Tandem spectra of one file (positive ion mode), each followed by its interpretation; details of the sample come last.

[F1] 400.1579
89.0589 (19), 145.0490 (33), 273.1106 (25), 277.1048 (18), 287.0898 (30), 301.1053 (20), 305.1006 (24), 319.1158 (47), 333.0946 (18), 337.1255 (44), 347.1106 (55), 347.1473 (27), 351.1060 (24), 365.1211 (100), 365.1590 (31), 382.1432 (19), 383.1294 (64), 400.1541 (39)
Ion C18H26NO9+, likely [M+NH4]+ of C18H22O9; structure open. Observed at 222 s.
Annotated peaks: 400.1541 C18H26NO9+ (precursor) | 365.1211 C18H21O8+ | 351.1060 C17H19O8+ | 347.1106 C18H19O7+ | 337.1255 C17H21O7+ | 333.0946 C17H17O7+ | 319.1158 C17H19O6+ | 305.1006 C16H17O6+ | 301.1053 C17H17O5+ | 287.0898 C16H15O5+ | 277.1048 C15H17O5+ | 273.1106 C16H17O4+ | 145.0490 C6H9O4+ | 89.0589 C4H9O2+

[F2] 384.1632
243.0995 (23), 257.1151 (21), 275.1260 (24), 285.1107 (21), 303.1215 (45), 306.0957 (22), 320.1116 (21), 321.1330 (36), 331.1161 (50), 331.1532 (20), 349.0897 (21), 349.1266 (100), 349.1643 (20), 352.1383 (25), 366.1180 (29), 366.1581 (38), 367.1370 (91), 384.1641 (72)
Composition C18H26NO8+; not identified further. Observed at 222 s.
Annotated peaks: 384.1641 C18H26NO8+ (precursor) | 367.1370 C18H23O8+ | 349.1266 C18H21O7+ | 331.1161 C18H19O6+ | 320.1116 C16H18NO6+ | 306.0957 C15H16NO6+ | 303.1215 C17H19O5+ | 285.1107 C17H17O4+ | 275.1260 C16H19O4+ | 257.1151 C16H17O3+ | 243.0995 C15H15O3+

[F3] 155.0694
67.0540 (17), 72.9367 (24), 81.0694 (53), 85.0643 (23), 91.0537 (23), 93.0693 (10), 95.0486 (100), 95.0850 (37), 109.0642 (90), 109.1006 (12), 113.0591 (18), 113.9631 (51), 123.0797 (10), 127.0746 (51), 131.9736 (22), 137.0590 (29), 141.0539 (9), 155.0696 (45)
Composition C8H11O3+; not identified further. Observed at 223 s.
Annotated peaks: 155.0696 C8H11O3+ (precursor) | 141.0539 C7H9O3+ | 137.0590 C8H9O2+ | 127.0746 C7H11O2+ | 113.0591 C6H9O2+ | 109.0642 C7H9O+ | 95.0486 C6H7O+ | 93.0693 C7H9+ | 91.0537 C7H7+ | 85.0643 C5H9O+ | 81.0694 C6H9+ | 67.0540 C5H7+

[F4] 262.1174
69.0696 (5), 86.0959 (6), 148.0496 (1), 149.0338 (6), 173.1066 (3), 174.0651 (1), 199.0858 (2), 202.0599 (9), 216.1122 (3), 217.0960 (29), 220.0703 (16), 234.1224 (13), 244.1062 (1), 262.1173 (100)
Level 2: Imazapyr | C13H15N3O3 | [M+H]+ | N1=C(c2ncccc2C(=O)O)NC(=O)C1(C)C(C)C. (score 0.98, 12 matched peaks). Observed at 223 s.
Annotated peaks: 262.1173 C13H16N3O3+ (precursor) | 244.1062 C13H14N3O2+ | 234.1224 C12H16N3O2+ | 220.0703 C10H10N3O3+ | 217.0960 C12H13N2O2+ | 216.1122 C12H14N3O+ | 202.0599 C10H8N3O2+ | 199.0858 C12H11N2O+ | 174.0651 C9H8N3O+ | 173.1066 C11H13N2+ | 149.0338 C7H5N2O2+ | 148.0496 C7H6N3O+ | 86.0959 C5H12N+ | 69.0696 C5H9+

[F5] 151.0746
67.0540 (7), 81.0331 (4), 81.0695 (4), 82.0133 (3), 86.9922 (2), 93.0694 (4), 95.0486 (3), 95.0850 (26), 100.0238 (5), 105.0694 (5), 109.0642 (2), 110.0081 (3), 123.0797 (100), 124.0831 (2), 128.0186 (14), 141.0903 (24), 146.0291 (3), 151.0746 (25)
Composition C9H11O2+; not identified further. Observed at 223 s.
Annotated peaks: 151.0746 C9H11O2+ (precursor) | 123.0797 C8H11O+ | 105.0694 C8H9+ | 95.0850 C7H11+ | 81.0695 C6H9+ | 81.0331 C5H5O+ | 67.0540 C5H7+

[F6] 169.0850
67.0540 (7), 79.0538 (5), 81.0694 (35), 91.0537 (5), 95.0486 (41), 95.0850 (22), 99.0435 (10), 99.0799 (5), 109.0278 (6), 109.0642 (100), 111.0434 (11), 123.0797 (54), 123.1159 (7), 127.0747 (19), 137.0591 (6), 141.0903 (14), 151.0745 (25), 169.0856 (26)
Composition C9H13O3+; not identified further. Observed at 224 s.
Annotated peaks: 169.0856 C9H13O3+ (precursor) | 151.0745 C9H11O2+ | 141.0903 C8H13O2+ | 137.0591 C8H9O2+ | 127.0747 C7H11O2+ | 123.0797 C8H11O+ | 111.0434 C6H7O2+ | 109.0642 C7H9O+ | 109.0278 C6H5O2+ | 99.0799 C6H11O+ | 99.0435 C5H7O2+ | 95.0850 C7H11+ | 95.0486 C6H7O+ | 91.0537 C7H7+ | 81.0694 C6H9+ | 79.0538 C6H7+ | 67.0540 C5H7+

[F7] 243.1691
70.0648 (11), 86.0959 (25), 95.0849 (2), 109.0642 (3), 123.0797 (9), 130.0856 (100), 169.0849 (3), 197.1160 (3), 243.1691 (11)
Ion C12H23N2O3+, likely [M+H]+ of C12H22N2O3; structure open. Likely class: Carboxylic acids and derivatives. Observed at 224 s.
Annotated peaks: 243.1691 C12H23N2O3+ (precursor) | 130.0856 C6H12NO2+ | 123.0797 C8H11O+ | 86.0959 C5H12N+ | 70.0648 C4H8N+

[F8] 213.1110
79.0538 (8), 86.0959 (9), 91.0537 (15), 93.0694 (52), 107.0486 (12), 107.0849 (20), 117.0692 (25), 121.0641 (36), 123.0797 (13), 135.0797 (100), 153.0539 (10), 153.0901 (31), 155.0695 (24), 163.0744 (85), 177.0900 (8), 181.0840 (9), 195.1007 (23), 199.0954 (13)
Composition C11H17O4+; not identified further. Observed at 225 s.
Annotated peaks: 199.0954 C10H15O4+ | 195.1007 C11H15O3+ | 181.0840 C10H13O3+ | 177.0900 C11H13O2+ | 163.0744 C10H11O2+ | 155.0695 C8H11O3+ | 153.0901 C9H13O2+ | 153.0539 C8H9O3+ | 135.0797 C9H11O+ | 123.0797 C8H11O+ | 121.0641 C8H9O+ | 117.0692 C9H9+ | 107.0849 C8H11+ | 107.0486 C7H7O+ | 93.0694 C7H9+ | 91.0537 C7H7+ | 79.0538 C6H7+

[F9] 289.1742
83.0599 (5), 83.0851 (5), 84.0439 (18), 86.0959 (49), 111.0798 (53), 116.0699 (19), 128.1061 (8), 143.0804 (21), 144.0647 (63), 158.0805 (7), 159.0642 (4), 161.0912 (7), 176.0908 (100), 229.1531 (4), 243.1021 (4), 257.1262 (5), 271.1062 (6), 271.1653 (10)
Ion C13H25N2O5+, likely [M+H]+ of C13H24N2O5; structure open. Likely class: Carboxylic acids and derivatives. Observed at 225 s.
Annotated peaks: 229.1531 C11H21N2O3+ | 176.0908 C7H14NO4+ | 161.0912 C6H13N2O3+ | 159.0642 C7H11O4+ | 158.0805 C7H12NO3+ | 144.0647 C6H10NO3+ | 143.0804 C6H11N2O2+ | 128.1061 C7H14NO+ | 116.0699 C5H10NO2+ | 111.0798 C7H11O+ | 86.0959 C5H12N+ | 84.0439 C4H6NO+ | 83.0851 C6H11+ | 83.0599 C4H7N2+

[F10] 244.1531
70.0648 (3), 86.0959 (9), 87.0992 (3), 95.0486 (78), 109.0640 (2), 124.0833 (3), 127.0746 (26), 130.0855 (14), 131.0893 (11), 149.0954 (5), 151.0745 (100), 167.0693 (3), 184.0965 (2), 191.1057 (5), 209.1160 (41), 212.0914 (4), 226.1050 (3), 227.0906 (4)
Ion C12H22NO4+, likely [M+NH4]+ of C12H18O4; structure open. Observed at 225 s.
Annotated peaks: 209.1160 C12H17O3+ | 191.1057 C12H15O2+ | 151.0745 C9H11O2+ | 149.0954 C10H13O+ | 127.0746 C7H11O2+ | 95.0486 C6H7O+

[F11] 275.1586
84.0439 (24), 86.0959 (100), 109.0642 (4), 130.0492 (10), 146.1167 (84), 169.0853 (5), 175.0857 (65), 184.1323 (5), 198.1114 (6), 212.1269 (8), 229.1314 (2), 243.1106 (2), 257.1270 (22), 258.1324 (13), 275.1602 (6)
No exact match. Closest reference: gamma-Glutamylleucine, CC(C)CC(N=C(O)CCC(N)C(=O)O)C(=O)O ([M+H]+ 261.1445), shifted by +14.0157 (+CH2). 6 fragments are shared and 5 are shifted. Ion C12H23N2O5+, neutral C12H22N2O5. Suggests one more CH2 (methylated form or homolog). Treat the relationship as a lead only. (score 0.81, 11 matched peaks). Observed at 225 s.
Annotated peaks: 275.1602 C12H23N2O5+ (precursor) | 258.1324 C12H20NO5+ | 212.1269 C11H18NO3+ | 198.1114 C10H16NO3+ | 184.1323 C10H18NO2+ | 169.0853 C9H13O3+ | 146.1167 C7H16NO2+ | 130.0492 C5H8NO3+ | 86.0959 C5H12N+ | 84.0439 C4H6NO+

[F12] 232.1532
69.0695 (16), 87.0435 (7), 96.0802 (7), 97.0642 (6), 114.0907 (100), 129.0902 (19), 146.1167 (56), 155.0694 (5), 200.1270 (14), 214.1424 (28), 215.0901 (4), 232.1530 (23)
Composition C11H22NO4+; not identified further. Likely class: Fatty Acyls. Observed at 227 s.
Annotated peaks: 232.1530 C11H22NO4+ (precursor) | 214.1424 C11H20NO3+ | 200.1270 C10H18NO3+ | 155.0694 C8H11O3+ | 146.1167 C7H16NO2+ | 129.0902 C7H13O2+ | 114.0907 C6H12NO+ | 97.0642 C6H9O+ | 96.0802 C6H10N+ | 87.0435 C4H7O2+ | 69.0695 C5H9+

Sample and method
Listed for the study as a whole: environmental samples, Synechococcus
Mass spectrometer: Q Exactive Plus
Preparation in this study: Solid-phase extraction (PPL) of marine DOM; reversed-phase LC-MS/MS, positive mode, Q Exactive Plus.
Method: positive mode MS2, Q Exactive Plus
Material: marine dissolved organic matter
Project: DOM Inter-Laboratory-LCMS-2021-Lab030
Tags: DOM, Interlab study
